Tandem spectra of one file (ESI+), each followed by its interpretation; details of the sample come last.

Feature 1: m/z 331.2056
strong (>30%): 210.1853 [C13H24NO+] 331.2044 [C16H31N2O3S+ precursor]
medium (5-30%): 97.0117 [C5H5S+] 137.0441 211.1888 251.1462 [C15H23OS+ (CH8N2O2 lost)] 268.1728 [C15H26NOS+ (CH5NO2 lost)] 286.1876 314.1774 [C16H28NO3S+ (NH3 lost)]
weak (<5%): 81.0707 [C6H9+] 93.0708 95.0865 [C7H11+] 132.0131 173.1346 225.1339 269.1805 285.2033 315.1848
What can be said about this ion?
Composition C16H31N2O3S+; not identified further. (p = 0.96). Retention time: 3.2 min.

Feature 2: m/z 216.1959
strong (>30%): 69.0702 [C5H9+] 81.0700 [C6H9+] 83.0856 [C6H11+] 97.1012 [C7H13+] 107.0855 [C8H11+] 121.1012 [C9H13+ (C3H13NO2 lost)] 163.1481 [C12H19+ (2 H2O + NH3 lost)] 181.1587 [C12H21O+ (H2O + NH3 lost)]
medium (5-30%): 55.0547 [C4H7+] 57.0704 [C4H9+] 93.0698 [C7H9+] 95.0855 [C7H11+] 97.0648 [C6H9O+] 109.1012 [C8H13+] 111.0805 [C7H11O+] 125.0962 164.1514 198.1856 [C12H24NO+ (H2O lost)]
Identity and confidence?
Composition C12H26NO2+; not identified further. Class: Fatty Acyls. (p = 1.00). Retention time: 3.5 min.

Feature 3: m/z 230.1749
strong (>30%): 212.1646 [C12H22NO2+ (H2O lost)]
medium (5-30%): 69.0703 [C5H9+] 81.0701 [C6H9+] 83.0856 [C6H11+] 93.0708 [C7H9+] 107.0868 [C8H11+] 149.1326 [C11H17+ (CH7NO3 lost)] 166.1591 [C11H20N+ (CH2O2 + H2O lost)] 167.1433 [C11H19O+ (CH5NO2 lost)] 184.1727 213.1677
weak (<5%): 67.0551 95.0856 111.0805 121.1014 [C9H13+] 167.1624 194.1544 [C12H20NO+ (2 H2O lost)] 212.1365
What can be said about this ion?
Ion C12H24NO3+, likely [M+H]+ of C12H23NO3; structure open. Class: Fatty Acyls. (p = 0.98). Retention time: 3.5 min.
Ranked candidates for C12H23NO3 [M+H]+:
  12-amino-12-oxododecanoic acid, NC(=O)CCCCCCCCCCC(=O)O (in silico) 21%
  something else 79%

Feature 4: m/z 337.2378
strong (>30%): 67.0546 [C5H7+] 87.0450 [C4H7O2+] 283.2101 301.2154 [C20H29O2+ (2 H2O lost)] 319.2263 [C20H31O3+ (H2O lost)]
medium (5-30%): 79.0551 [C6H7+] 81.0707 [C6H9+] 93.0708 [C7H9+] 95.0866 [C7H11+] 105.0712 [C8H9+] 115.0391 [C5H7O3+] 131.0873 133.1030 171.1176 [C13H15+] 199.1154 265.2202 275.2037 302.2189
Best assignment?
Composition C20H33O4+; not identified further. (p = 1.00). Retention time: 3.9 min.
Ranked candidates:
  dinoprost, CCCCCC(O)C=CC1C(O)CC(O)C1CC=CCCCC(=O)O as [M+H-H2O]+ 30%
  PGB1, CCCCCC(O)C=CC1=C(CCCCCCC(=O)O)C(=O)CC1 as [M+H]+ 26%
  Prostaglandin F2-alpha 1,11-lactone, CCCCCC(O)C=CC1C2CC(O)C1CC=CCCCC(=O)O2 as [M+H]+ 4%
  something else 40%

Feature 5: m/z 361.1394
strong (>30%): 255.1123 [C15H15N2O2+] 273.1229 [C15H17N2O3+ (C3H4O3 lost)] 283.1071 [C16H15N2O3+ (C2H6O3 lost)] 301.1173 [C16H17N2O4+ (C2H4O2 lost)] 361.1392 [C18H21N2O6+ precursor]
medium (5-30%): 178.0866 [C10H12NO2+] 199.1238 [C13H15N2+] 200.0976 213.1058 227.1178 [C14H15N2O+] 229.1465 256.1208 274.1260 284.1149 [C13H18NO6+ (C5H3N lost)] 302.1261 315.1334 [C17H19N2O4+ (CH2O2 lost)] 333.1443 [C17H21N2O5+ (CO lost)] 343.1298 [C18H19N2O5+ (H2O lost)]
Which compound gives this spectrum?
Ion C18H21N2O6+, likely [M+H]+ of C18H20N2O6; structure open. (p = 0.97). Retention time: 2.9 min.
Ranked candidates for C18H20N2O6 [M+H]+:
  CC1=C(CCC(=O)O)C(=Cc2[nH]c(C=O)c(C)c2CCC(=O)O)NC1=O (in silico) 9%
  Cc1c(-c2[nH]c(C=O)c(CCC(=O)O)c2C)[nH]c(C=O)c1CCC(=O)O (in silico) 3%
  Cc1c(C=O)[nH]c(-c2[nH]c(C=O)c(C)c2CCC(=O)O)c1CCC(=O)O (in silico) 3%
  something else 85%

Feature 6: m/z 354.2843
strong (>30%): 59.0496 [C3H7O+] 117.0914 [C6H13O2+]
medium (5-30%): 57.0344 [C3H5O+] 86.0974 132.1034 149.8528 173.1850 175.1351 [C12H17N+•] 216.0660 257.1481 308.9023 309.2275 [C15H33O6+ (C2H7N lost)]
Annotation?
Composition C17H40NO6+; not identified further. Class: Organooxygen compounds. (p = 0.99). Retention time: 2.9 min.

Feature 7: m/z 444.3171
strong (>30%): 89.0597 [C4H9O2+] 103.0766 [C5H11O2+] 133.0878
medium (5-30%): 59.0496 [C3H7O+] 86.0970 117.0923 [C6H13O2+] 147.1036 152.0586 177.1136 191.1319 428.2998
weak (<5%): 62.8862 70.0657 101.0603 [C5H9O2+] 138.0801 167.1495 271.2636 [C17H35O2+] 285.9739
What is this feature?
Composition C20H46NO9+; not identified further. Class: Organooxygen compounds. (p = 0.98). Retention time: 2.9 min.

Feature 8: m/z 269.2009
strong (>30%): 226.1464 [C15H18N2+•]
medium (5-30%): 211.1231 [C14H15N2+ (C4H10 lost)] 227.1501 269.2009 [C18H25N2+ precursor]
weak (<5%): 184.1005 212.1295 226.1151
What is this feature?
Ion C18H25N2+, likely [M+H]+ of C18H24N2; structure open. (p = 1.00). Retention time: 3.5 min.
Ranked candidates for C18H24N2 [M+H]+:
  4-N-phenyl-1-N,4-N-di(propan-2-yl)benzene-1,4-diamine, CC(C)Nc1ccc(N(c2ccccc2)C(C)C)cc1 22%
  N-propan-2-yl-4-[4-(propan-2-ylamino)phenyl]aniline, CC(C)Nc1ccc(-c2ccc(NC(C)C)cc2)cc1 3%
  something else 75%

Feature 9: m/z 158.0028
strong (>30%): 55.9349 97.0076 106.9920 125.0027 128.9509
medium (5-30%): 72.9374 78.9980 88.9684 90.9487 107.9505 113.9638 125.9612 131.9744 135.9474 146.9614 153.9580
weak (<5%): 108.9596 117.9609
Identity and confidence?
Unknown. Retention time: 3.0 min.

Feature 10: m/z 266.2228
strong (>30%): 95.0604 [C5H7N2+] 112.0870 [C5H10N3+] 266.2223 [C15H28N3O+ precursor]
medium (5-30%): 96.0644 248.2163
weak (<5%): 50.0202 66.9571 95.0859 113.0911 126.0413 148.1643 175.0029 184.1147 220.9078 225.7705 241.0828 250.1828
What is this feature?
Ion C15H28N3O+, likely [M+H]+ of C15H27N3O; structure open. Class: Fatty Acyls. (p = 1.00). Retention time: 3.7 min.

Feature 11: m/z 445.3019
strong (>30%): 72.0811 [C4H10N+] 74.0603 [C3H8NO+] 86.0965 [C5H12N+] 185.1649 [C10H21N2O+] 213.1634 [C16H21+] 233.1494 [C10H21N2O4+]
medium (5-30%): 70.0655 [C4H8N+] 132.1023 [C6H14NO2+] 187.1443 [C9H19N2O2+] 215.1427 [C15H19O+] 234.1572 314.2126 [C20H28NO2+] 427.2984
weak (<5%): 120.0821 129.1034 [C6H13N2O+] 201.1262 243.1364 369.0252
Annotation?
Ion C21H41N4O6+, likely [M+H]+ of C21H40N4O6; structure open. (p = 0.99). Retention time: 2.5 min.

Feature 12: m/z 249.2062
strong (>30%): 59.0496 [C3H7O+]
medium (5-30%): 57.0704 [C4H9+] 115.1120 [C7H15O+]
weak (<5%): 60.0528 117.0922 173.1552
Annotation?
Ion C13H29O4+, likely [M+H]+ of C13H28O4; structure open. Class: Organooxygen compounds. (p = 0.99). Retention time: 4.0 min.
Ranked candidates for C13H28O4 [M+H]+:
  Tri(propylene glycol) butyl ether, CCCCOCC(C)OCC(C)OCC(C)O 11%
  2-[2-(2-butoxypropoxy)propoxy]propan-1-ol, CCCCOC(C)COC(C)COC(C)CO 4%
  3-[3-(3-butoxypropoxy)propoxy]propan-1-ol, CCCCOCCCOCCCOCCCO 3%
  something else 82%

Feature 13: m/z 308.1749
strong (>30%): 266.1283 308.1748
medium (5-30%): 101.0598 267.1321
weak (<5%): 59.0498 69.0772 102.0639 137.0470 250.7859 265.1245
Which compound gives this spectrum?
No annotation. Retention time: 3.3 min.

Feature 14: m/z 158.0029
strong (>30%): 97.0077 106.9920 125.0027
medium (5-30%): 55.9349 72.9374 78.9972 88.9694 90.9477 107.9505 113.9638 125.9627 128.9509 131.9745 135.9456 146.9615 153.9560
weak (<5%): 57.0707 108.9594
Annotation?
Unknown. Retention time: 2.5 min.

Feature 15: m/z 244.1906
strong (>30%): 180.1748 [C12H22N+ (CH2O2 + H2O lost)] 226.1802 [C13H24NO2+ (H2O lost)]
medium (5-30%): 81.0700 [C6H9+] 83.0856 [C6H11+] 95.0855 [C7H11+] 97.1012 [C7H13+] 107.0856 [C8H11+] 121.1013 [C9H13+] 163.1481 [C12H19+ (CH7NO3 lost)] 173.1325 [C13H17+ (H9NO3 lost)] 181.1588 [C12H21O+ (CH5NO2 lost)] 181.1780 198.1855 [C12H24NO+ (CH2O2 lost)] 208.1696 [C13H22NO+ (2 H2O lost)] 227.1835
weak (<5%): 67.0546 93.0699 111.0806
What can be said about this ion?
Ion C13H26NO3+, likely [M+H]+ of C13H25NO3; structure open. Class: Fatty Acyls. (p = 0.98). Retention time: 3.8 min.
Ranked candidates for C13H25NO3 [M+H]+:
  13-amino-13-oxotridecanoic acid, NC(=O)CCCCCCCCCCCC(=O)O (in silico) 21%
  something else 79%

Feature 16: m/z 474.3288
strong (>30%): 89.0597 [C4H9O2+] 133.0862 [C6H13O3+]
medium (5-30%): 59.0496 [C3H7O+] 86.0975 103.0755 [C5H11O2+] 147.1036 177.1152 [C11H15NO+•] 191.1303
weak (<5%): 70.0658 72.0815 84.0449 87.0448 [C4H7O2+] 101.0607 [C5H9O2+] 131.0708 134.0912 141.8903 447.3581 448.3592
Identity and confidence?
Ion C21H48NO10+, likely [M+NH4]+ of C21H44O10; structure open. Class: Organooxygen compounds. (p = 0.99). Retention time: 2.8 min.
Ranked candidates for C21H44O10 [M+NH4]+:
  CCOCCOCCOCCOCCOCCOCCOCCOCCOCCOC 12%
  something else 88%

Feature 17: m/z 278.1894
strong (>30%): 91.0542 [C7H7+] 233.1324 [C18H17+ (C2H7N lost)] 278.1897 [C20H24N+ precursor]
medium (5-30%): 84.0817 [C5H10N+] 105.0700 [C8H9+] 117.0700 [C9H9+] 149.0234 155.0874 191.0889 218.1127 234.1363
weak (<5%): 58.0659 [C3H8N+] 67.0550 [C5H7+] 92.0580 95.0861 [C7H11+] 153.1294 205.1038 213.9252
What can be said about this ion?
Composition C20H24N+; not identified further. Class: Dibenzocycloheptenes. (p = 1.00). Retention time: 4.1 min.

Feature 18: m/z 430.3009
strong (>30%): 89.0597 [C4H9O2+] 133.0878
medium (5-30%): 59.0496 [C3H7O+] 70.0659 87.0450 [C4H7O2+] 103.0755 [C5H11O2+] 147.1019 [C7H15O3+] 177.1148 191.1283 [C9H19O4+]
weak (<5%): 72.0815 86.0971 90.0639 101.0607 107.0717 134.0910 140.0700 253.1672 413.2825
Best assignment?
Composition C19H44NO9+; not identified further. Class: Organooxygen compounds. (p = 0.99). Retention time: 2.7 min.

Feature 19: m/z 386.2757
strong (>30%): 59.0496 [C3H7O+] 89.0598 [C4H9O2+] 103.0754 [C5H11O2+] 133.0862 [C6H13O3+]
medium (5-30%): 70.0661 86.0973 87.0451 [C4H7O2+] 90.0635 101.0608 [C5H9O2+] 147.1018 [C7H15O3+] 177.1147 191.1286 [C9H19O4+] 369.2554
weak (<5%): 72.0816 134.0908 148.1067 205.1462 370.2586
Identity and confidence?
Ion C17H40NO8+, likely [M+NH4]+ of C17H36O8; structure open. (p = 0.99). Retention time: 2.6 min.

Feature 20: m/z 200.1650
strong (>30%): 67.0545 [C5H7+] 74.0967 [C4H12N+] 81.0700 [C6H9+] 85.0649 [C5H9O+] 95.0855 [C7H11+] 128.9509 131.9745 146.9614 147.1171 [C11H15+ (2 H2O + NH3 lost)]
medium (5-30%): 69.0702 [C5H9+] 71.0495 [C4H7O+] 88.9693 100.0758 [C5H10NO+] 114.0563 135.9454 158.9612 165.1298 176.9828
What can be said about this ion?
Composition C11H22NO2+; not identified further. (p = 0.94). Retention time: 3.3 min.
Ranked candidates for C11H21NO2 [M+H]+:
  10-oxoundecanamide, CC(=O)CCCCCCCCC(N)=O 15%
  11-oxoundecanamide, NC(=O)CCCCCCCCCC=O 8%
  something else 77%

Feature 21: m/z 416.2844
strong (>30%): 89.0597 [C4H9O2+] 133.0861 [C6H13O3+]
medium (5-30%): 59.0496 [C3H7O+] 86.0973 87.0442 [C4H7O2+] 103.0753 [C5H11O2+] 134.0910 147.1037 177.1125 [C8H17O4+] 399.2670
weak (<5%): 70.0659 84.0815 90.0642 107.0710 110.0720 131.0714 191.1308 341.2222
What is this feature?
Ion C18H42NO9+, likely [M+NH4]+ of C18H38O9; structure open. (p = 0.99). Retention time: 2.5 min.
Ranked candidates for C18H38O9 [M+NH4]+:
  CC(O)COC(C)COCCOCCOCCOCCOCCOCCO (in silico) 13%
  COCCOCCOCCOCCOCCOCCOCCOCCCO 5%
  COCCOCCOCCOCCOCCOCCOCCOCCOC 5%
  CC(CO)OCC(C)OCCOCCOCCOCCOCCOCCO (in silico) 3%
  something else 74%

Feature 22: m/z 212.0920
strong (>30%): 124.0759 [C7H10NO+ (C3H4O3 lost)] 152.0708 [C8H10NO2+ (C2H4O2 lost)] 166.0864 [C9H12NO2+ (CH2O2 lost)] 184.0971 [C9H14NO3+ (CO lost)] 212.0922 [C10H14NO4+ precursor]
medium (5-30%): 88.0758 [C4H10NO+] 91.0551 [C7H7+] 125.0805 138.0918 [C8H12NO+ (C2H2O3 lost)] 150.0913 [C9H12NO+ (CH2O3 lost)] 167.0902 185.1024 194.0818 [C10H12NO3+ (H2O lost)]
weak (<5%): 55.0187 97.0655 151.0646 153.0751 167.0791
What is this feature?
Ion C10H14NO4+, likely [M+H]+ of C10H13NO4; structure open. (p = 0.86). Retention time: 2.6 min.

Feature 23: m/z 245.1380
strong (>30%): 97.1012 [C7H13+] 124.0885 125.0963 [C8H13O+] 189.1123 [C9H17O4+ (C3H4O lost)] 227.1317 245.1380 [C12H21O5+ precursor]
medium (5-30%): 55.0552 [C4H7+] 67.0551 [C5H7+] 69.0706 [C5H9+] 81.0703 [C6H9+] 83.0866 [C6H11+] 107.0867 [C8H11+] 116.0178 135.0820 162.0222 171.1034 190.1180 228.1348
Best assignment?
Composition C12H21O5+; not identified further. (p = 0.99). Retention time: 2.7 min.

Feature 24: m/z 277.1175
strong (>30%): 144.0445 [C9H6NO+] 146.0602 [C9H8NO+] 162.0549 [C9H8NO2+] 190.0530 259.1076 [C14H15N2O3+ (H2O lost)]
medium (5-30%): 60.0815 [C3H10N+] 149.0253 163.0595 189.0695 213.9259 231.1163 231.9356 260.1139
weak (<5%): 146.9201 147.0646 172.9519
Which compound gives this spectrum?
Ion C14H17N2O4+, likely [M+H]+ of C14H16N2O4; structure open. (p = 0.97). Retention time: 2.9 min.

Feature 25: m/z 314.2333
strong (>30%): 85.0285 [C4H5O2+] 314.2322 [C17H32NO4+ precursor]
medium (5-30%): 60.0817 [C3H10N+] 81.0707 [C6H9+] 153.1272 [C10H17O+] 255.1625 297.1262
weak (<5%): 69.0706 85.1016 95.0861 109.1022 [C8H13+] 111.1177 135.1186 144.1033 161.8125 232.9299 250.9410 255.1161
Which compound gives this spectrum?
Composition C17H32NO4+; not identified further. (p = 1.00). Retention time: 3.6 min.

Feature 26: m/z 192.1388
strong (>30%): 119.0493 [C8H7O+ from *C(=O)c1cccc(C)c1] 135.0443 192.1385 [C12H18NO+ precursor]
medium (5-30%): 58.0656 [C3H8N+] 120.0526
weak (<5%): 72.0452 91.0548 100.0762 107.9606 109.0659 112.9106 116.9668 133.0669 142.9807 146.1042 168.9471 170.9747
What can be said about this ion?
Best structure, with high confidence: DEET, CCN(CC)C(=O)c1cccc(C)c1 (C12H17NO, [M+H]+). Class: Benzene and substituted derivatives. (p = 0.91). Retention time: 4.0 min.
Ranked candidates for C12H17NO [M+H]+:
  DEET, CCN(CC)C(=O)c1cccc(C)c1 91%
  N,N-diethyl-4-methylbenzamide, CCN(CC)C(=O)c1ccc(C)cc1 3%
  something else 6%

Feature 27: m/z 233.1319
strong (>30%): 91.0542 [C7H7+] 233.1324 [C18H17+ precursor]
medium (5-30%): 105.0700 [C8H9+] 117.0701 [C9H9+] 155.0878 191.0860 [C15H11+ (C3H6 lost)] 204.0968 205.1017 [C16H13+ (C2H4 lost)] 218.1127
weak (<5%): 57.0706 [C4H9+] 84.9606 88.0227 92.0584 129.0709 192.0922 206.1069 210.9526 219.1161
Annotation?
Composition C18H17+; not identified further. (p = 1.00). Retention time: 3.8 min.
Ranked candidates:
  C=CC=C1c2ccccc2CCc2ccccc21 as [M+H]+ 11%
  OCCC=C1c2ccccc2CCc2ccccc21 as [M+H-H2O]+ 3%
  something else 86%

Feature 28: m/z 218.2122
strong (>30%): 218.2115 [C12H28NO2+ precursor]
medium (5-30%): 88.0766 106.0867 172.9527 200.2012 [C12H26NO+ (H2O lost)]
weak (<5%): 57.0706 [C4H9+] 70.0657 71.0863 [C5H11+] 97.1022 [C7H13+] 102.0923 125.0971 154.9425 174.1873 177.0925 190.9657 194.9457 203.1141 203.1455
Best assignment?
Composition C12H28NO2+; not identified further. (p = 0.98). Retention time: 2.8 min.

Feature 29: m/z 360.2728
strong (>30%): 85.0285 [C4H5O2+] 360.2747 [C19H38NO5+ precursor]
medium (5-30%): 60.0812 [C3H10N+] 145.0516
weak (<5%): 51.9740 81.0705 86.0323 103.0398 121.1020 129.8443 181.1617 181.8854 205.7583 267.0044
Best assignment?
Level 3: CAR 12:0;O | C19H37NO5 | [M+H]+. The places of the oxygens and of any double bond are not determined. Retention time: 4.0 min.

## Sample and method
Organism: Mus musculus
Mass spectrometer: Q-Exactive
Preparation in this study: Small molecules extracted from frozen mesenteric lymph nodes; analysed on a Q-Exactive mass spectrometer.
Genotype: LDLR knockout
Material: mesenteric lymph node
Time: 6 weeks
Treatment: room air control
Latitude and longitude as deposited: 32.84 N, 117.26 W
Medium: high-fat diet
Data set: Mouse Mesenteric Lymph Node Metabolites
Repository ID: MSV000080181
